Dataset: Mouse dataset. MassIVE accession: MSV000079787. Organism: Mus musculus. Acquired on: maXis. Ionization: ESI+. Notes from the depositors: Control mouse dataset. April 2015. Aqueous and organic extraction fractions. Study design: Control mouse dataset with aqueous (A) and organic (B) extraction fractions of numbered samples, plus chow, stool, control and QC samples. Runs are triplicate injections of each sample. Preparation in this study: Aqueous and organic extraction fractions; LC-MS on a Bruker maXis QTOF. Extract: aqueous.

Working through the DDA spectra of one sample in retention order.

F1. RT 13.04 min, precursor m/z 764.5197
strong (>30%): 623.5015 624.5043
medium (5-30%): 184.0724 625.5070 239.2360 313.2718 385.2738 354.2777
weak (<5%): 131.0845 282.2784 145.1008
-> Composition C43H75NO8P+; not identified further.
Annotated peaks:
m/z 131.0845 C10H11+
m/z 184.0724 C5H15NO4P+
m/z 239.2360 C16H31O+
m/z 313.2718 C19H37O3+
m/z 385.2738 C25H37O3+
m/z 623.5015 C41H67O4+

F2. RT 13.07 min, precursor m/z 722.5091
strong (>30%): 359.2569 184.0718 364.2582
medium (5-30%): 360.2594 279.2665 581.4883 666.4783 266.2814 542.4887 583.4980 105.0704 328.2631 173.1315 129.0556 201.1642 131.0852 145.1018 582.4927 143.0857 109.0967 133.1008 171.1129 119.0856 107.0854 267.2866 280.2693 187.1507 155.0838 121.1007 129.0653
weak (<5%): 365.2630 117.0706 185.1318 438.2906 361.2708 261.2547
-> Composition C41H73NO7P+; not identified further. Class: Glycerophospholipids.
Annotated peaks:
m/z 105.0704 C8H9+
m/z 107.0854 C8H11+
m/z 117.0706 C9H9+
m/z 119.0856 C9H11+
m/z 121.1007 C9H13+
m/z 131.0852 C10H11+
m/z 133.1008 C10H13+
m/z 143.0857 C11H11+
m/z 145.1018 C11H13+
m/z 155.0838 C5H16O3P+
m/z 173.1315 C13H17+
m/z 184.0718 C5H15NO4P+
m/z 185.1318 C14H17+
m/z 201.1642 C15H21+
m/z 279.2665 C19H35O+
m/z 328.2631 C22H34NO+
m/z 359.2569 C23H35O3+
m/z 361.2708 C23H37O3+
m/z 364.2582 C18H39NO4P+

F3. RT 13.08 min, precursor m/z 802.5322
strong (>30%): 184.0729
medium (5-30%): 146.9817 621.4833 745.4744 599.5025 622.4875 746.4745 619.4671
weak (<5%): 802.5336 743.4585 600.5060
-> Composition C44H78NNaO8P+; not identified further. Class: Glycerophospholipids.
Annotated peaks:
m/z 146.9817 C2H5NaO4P+
m/z 745.4744 C41H71NaO8P+
m/z 746.4745 C40H70NNaO8P+
m/z 802.5336 precursor

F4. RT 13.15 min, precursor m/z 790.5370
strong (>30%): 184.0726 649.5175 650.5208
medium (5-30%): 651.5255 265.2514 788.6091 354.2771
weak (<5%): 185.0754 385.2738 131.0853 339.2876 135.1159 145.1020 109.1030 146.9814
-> Composition C45H77NO8P+; not identified further. Class: Glycerophospholipids.
Annotated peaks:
m/z 131.0853 C10H11+
m/z 184.0726 C5H15NO4P+
m/z 265.2514 C18H33O+
m/z 385.2738 C25H37O3+
m/z 649.5175 C43H69O4+

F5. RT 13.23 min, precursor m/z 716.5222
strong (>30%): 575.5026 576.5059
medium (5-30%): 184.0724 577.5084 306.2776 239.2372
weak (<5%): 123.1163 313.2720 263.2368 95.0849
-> Composition C39H75NO8P+; not identified further. Class: Glycerophospholipids.
Annotated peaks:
m/z 184.0724 C5H15NO4P+
m/z 239.2372 C16H31O+
m/z 306.2776 C20H36NO+
m/z 575.5026 C37H67O4+

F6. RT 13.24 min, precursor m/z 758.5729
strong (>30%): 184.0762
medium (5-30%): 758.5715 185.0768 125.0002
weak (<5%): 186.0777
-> [M+H]+ of PC 34:2, C42H80NO8P.
Annotated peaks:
m/z 125.0002 C2H6O4P+
m/z 184.0762 C12H10NO+
m/z 758.5715 precursor

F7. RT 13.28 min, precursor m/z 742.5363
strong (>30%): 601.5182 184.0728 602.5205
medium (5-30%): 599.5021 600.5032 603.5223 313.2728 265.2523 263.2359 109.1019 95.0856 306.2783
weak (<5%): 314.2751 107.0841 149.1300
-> Composition C41H77NO8P+; not identified further.
Annotated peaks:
m/z 95.0856 C7H11+
m/z 184.0728 C5H15NO4P+
m/z 263.2359 C18H31O+
m/z 265.2523 C18H33O+
m/z 306.2783 C20H36NO+
m/z 313.2728 C19H37O3+
m/z 599.5021 C39H67O4+
m/z 601.5182 C39H69O4+

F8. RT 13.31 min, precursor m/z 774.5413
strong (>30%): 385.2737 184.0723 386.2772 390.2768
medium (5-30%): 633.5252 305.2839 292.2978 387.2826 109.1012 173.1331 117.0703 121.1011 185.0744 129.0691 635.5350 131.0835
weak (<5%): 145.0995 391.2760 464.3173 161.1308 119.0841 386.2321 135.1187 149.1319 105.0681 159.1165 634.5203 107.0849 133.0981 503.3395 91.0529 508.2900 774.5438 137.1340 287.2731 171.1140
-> Composition C45H77NO7P+; not identified further. Class: Glycerophospholipids.
Annotated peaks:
m/z 109.1012 C8H13+
m/z 117.0703 C9H9+
m/z 119.0841 C9H11+
m/z 121.1011 C9H13+
m/z 129.0691 C10H9+
m/z 173.1331 C13H17+
m/z 184.0723 C5H15NO4P+
m/z 292.2978 C20H38N+
m/z 305.2839 C21H37O+
m/z 385.2737 C25H37O3+
m/z 464.3173 C30H42NO3+
m/z 633.5252 C43H69O3+
m/z 635.5350 C43H71O3+
m/z 774.5438 precursor

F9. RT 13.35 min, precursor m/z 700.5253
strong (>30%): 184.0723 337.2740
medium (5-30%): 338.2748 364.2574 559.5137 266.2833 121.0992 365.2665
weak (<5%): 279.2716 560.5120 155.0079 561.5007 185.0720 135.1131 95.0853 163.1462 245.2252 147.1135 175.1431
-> Composition C39H75NO7P+; not identified further.
Annotated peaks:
m/z 184.0723 C5H15NO4P+
m/z 266.2833 C18H36N+
m/z 337.2740 C21H37O3+
m/z 364.2574 C22H36O4+•
m/z 365.2665 C22H37O4+
m/z 560.5120 C33H71NO3P+

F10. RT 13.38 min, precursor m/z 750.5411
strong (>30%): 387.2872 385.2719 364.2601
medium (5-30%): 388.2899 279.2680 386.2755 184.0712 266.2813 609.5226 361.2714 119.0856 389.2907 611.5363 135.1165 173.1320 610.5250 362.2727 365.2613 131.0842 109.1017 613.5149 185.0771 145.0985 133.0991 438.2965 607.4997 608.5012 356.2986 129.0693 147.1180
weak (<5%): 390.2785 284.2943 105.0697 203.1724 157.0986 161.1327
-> Composition C43H77NO7P+; not identified further. Class: Glycerophospholipids.
Annotated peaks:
m/z 105.0697 C8H9+
m/z 109.1017 C8H13+
m/z 119.0856 C9H11+
m/z 129.0693 C10H9+
m/z 131.0842 C10H11+
m/z 135.1165 C10H15+
m/z 161.1327 C12H17+
m/z 173.1320 C13H17+
m/z 184.0712 C9H12O4+•
m/z 279.2680 C19H35O+
m/z 284.2943 C18H38NO+
m/z 361.2714 C23H37O3+
m/z 387.2872 C25H39O3+
m/z 390.2785 C27H36NO+
m/z 438.2965 C21H45NO6P+
m/z 609.5226 C41H69O3+
m/z 611.5363 C41H71O3+
m/z 613.5149 C40H69O4+

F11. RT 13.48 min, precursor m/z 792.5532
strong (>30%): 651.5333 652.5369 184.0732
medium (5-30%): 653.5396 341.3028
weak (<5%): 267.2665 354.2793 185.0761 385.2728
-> Composition C45H79NO8P+; not identified further. Class: Glycerophospholipids.
Annotated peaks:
m/z 184.0732 C5H15NO4P+
m/z 267.2665 C18H35O+
m/z 341.3028 C21H41O3+
m/z 354.2793 C24H36NO+
m/z 651.5333 C43H71O4+

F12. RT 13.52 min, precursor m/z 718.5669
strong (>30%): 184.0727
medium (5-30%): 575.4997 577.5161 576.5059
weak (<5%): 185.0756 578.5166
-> Likely formula C40H80NO7P ([M+H]+, ion C40H81NO7P+). Class: Glycerophospholipids.
Annotated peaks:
m/z 184.0727 C5H15NO4P+
m/z 575.4997 C37H67O4+
m/z 577.5161 C37H69O4+

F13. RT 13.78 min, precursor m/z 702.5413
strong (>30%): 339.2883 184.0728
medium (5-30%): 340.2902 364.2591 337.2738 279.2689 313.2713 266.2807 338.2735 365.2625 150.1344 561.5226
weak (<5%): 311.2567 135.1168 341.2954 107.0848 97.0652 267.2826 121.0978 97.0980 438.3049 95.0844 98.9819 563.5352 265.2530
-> Composition C39H77NO7P+; not identified further. Class: Glycerophospholipids.
Annotated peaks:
m/z 184.0728 C5H15NO4P+
m/z 279.2689 C19H35O+
m/z 311.2567 C19H35O3+
m/z 313.2713 C19H37O3+
m/z 337.2738 C21H37O3+
m/z 339.2883 C21H39O3+
m/z 364.2591 C18H39NO4P+
m/z 561.5226 C37H69O3+

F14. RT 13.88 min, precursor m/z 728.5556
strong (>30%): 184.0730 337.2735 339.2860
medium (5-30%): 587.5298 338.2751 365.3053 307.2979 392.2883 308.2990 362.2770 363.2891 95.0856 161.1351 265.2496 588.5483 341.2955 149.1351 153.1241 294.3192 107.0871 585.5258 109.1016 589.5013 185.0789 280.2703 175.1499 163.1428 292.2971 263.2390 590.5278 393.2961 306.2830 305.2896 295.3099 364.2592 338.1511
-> Composition C41H79NO7P+; not identified further. Class: Glycerophospholipids.
Annotated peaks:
m/z 95.0856 C7H11+
m/z 109.1016 C8H13+
m/z 184.0730 C5H15NO4P+
m/z 292.2971 C20H38N+
m/z 307.2979 C21H39O+
m/z 337.2735 C21H37O3+
m/z 339.2860 C21H39O3+
m/z 363.2891 C23H39O3+
m/z 364.2592 C18H39NO4P+
m/z 365.3053 C23H41O3+
m/z 392.2883 C24H40O4+•
m/z 393.2961 C24H41O4+
m/z 585.5258 C39H69O3+
m/z 588.5483 C35H75NO3P+
m/z 590.5278 C34H73NO4P+

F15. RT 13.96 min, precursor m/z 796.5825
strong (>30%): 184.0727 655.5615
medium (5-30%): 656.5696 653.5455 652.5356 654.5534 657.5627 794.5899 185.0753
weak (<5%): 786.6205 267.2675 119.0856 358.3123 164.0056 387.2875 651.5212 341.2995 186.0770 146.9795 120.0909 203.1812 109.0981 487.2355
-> Composition C45H83NO8P+; not identified further. Class: Glycerophospholipids.
Annotated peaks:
m/z 119.0856 C9H11+
m/z 184.0727 C5H15NO4P+
m/z 267.2675 C18H35O+
m/z 654.5534 C39H77NO4P+
m/z 655.5615 C43H75O4+
m/z 656.5696 C39H79NO4P+

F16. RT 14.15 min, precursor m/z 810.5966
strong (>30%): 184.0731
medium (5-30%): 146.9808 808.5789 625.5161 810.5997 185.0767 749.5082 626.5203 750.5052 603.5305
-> Likely formula C46H84NO8P ([M+H]+, ion C46H85NO8P+). Class: Glycerophospholipids.
Annotated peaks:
m/z 184.0731 C5H15NO4P+
m/z 603.5305 C39H71O4+
m/z 810.5997 precursor

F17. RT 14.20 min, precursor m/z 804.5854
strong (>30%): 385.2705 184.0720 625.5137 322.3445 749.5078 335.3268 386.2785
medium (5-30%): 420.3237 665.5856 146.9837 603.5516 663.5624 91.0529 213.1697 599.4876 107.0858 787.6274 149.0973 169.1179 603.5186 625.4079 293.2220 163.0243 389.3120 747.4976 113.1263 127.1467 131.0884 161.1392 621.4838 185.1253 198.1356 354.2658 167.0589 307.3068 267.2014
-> Composition C47H83NO7P+; not identified further. Class: Glycerophospholipids.
Annotated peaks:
m/z 91.0529 C7H7+
m/z 107.0858 C8H11+
m/z 127.1467 C9H19+
m/z 146.9837 C4H4O4P+
m/z 184.0720 C5H15NO4P+
m/z 293.2220 C15H34O3P+
m/z 322.3445 C22H44N+
m/z 386.2785 C21H41NO3P+
m/z 625.4079 C34H60NO7P+•
m/z 665.5856 C45H77O3+

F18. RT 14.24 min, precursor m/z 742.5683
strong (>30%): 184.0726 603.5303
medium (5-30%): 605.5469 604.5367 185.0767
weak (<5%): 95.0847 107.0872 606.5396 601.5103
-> [M+H]+ of PC O-34:3, C42H80NO7P (rule-based lipid annotation).
Annotated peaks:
m/z 184.0726 C5H15NO4P+
m/z 603.5303 C39H71O4+
m/z 604.5367 C39H72O4+•
m/z 605.5469 C39H73O4+

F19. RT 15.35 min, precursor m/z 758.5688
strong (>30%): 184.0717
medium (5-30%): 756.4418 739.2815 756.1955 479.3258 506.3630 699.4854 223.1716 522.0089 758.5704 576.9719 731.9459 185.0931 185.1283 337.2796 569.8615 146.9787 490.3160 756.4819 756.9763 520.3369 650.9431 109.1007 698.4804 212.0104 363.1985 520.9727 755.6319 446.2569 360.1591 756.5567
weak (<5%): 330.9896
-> [M+H]+ of PC 34:2, C42H80NO8P.
Annotated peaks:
m/z 109.1007 C8H13+
m/z 184.0717 C5H15NO4P+
m/z 185.0931 C6H18O4P+
m/z 212.0104 C8H7NO4P+
m/z 520.3369 C26H51NO7P+
m/z 758.5704 precursor

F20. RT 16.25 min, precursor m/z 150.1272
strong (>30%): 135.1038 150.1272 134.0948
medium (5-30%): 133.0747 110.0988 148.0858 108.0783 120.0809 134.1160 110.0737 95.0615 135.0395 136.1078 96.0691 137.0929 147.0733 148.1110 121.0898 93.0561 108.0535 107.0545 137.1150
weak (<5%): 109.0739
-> Composition C10H16N+; not identified further.
Annotated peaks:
m/z 120.0809 C8H10N+
m/z 135.1038 C9H13N+•
m/z 150.1272 precursor
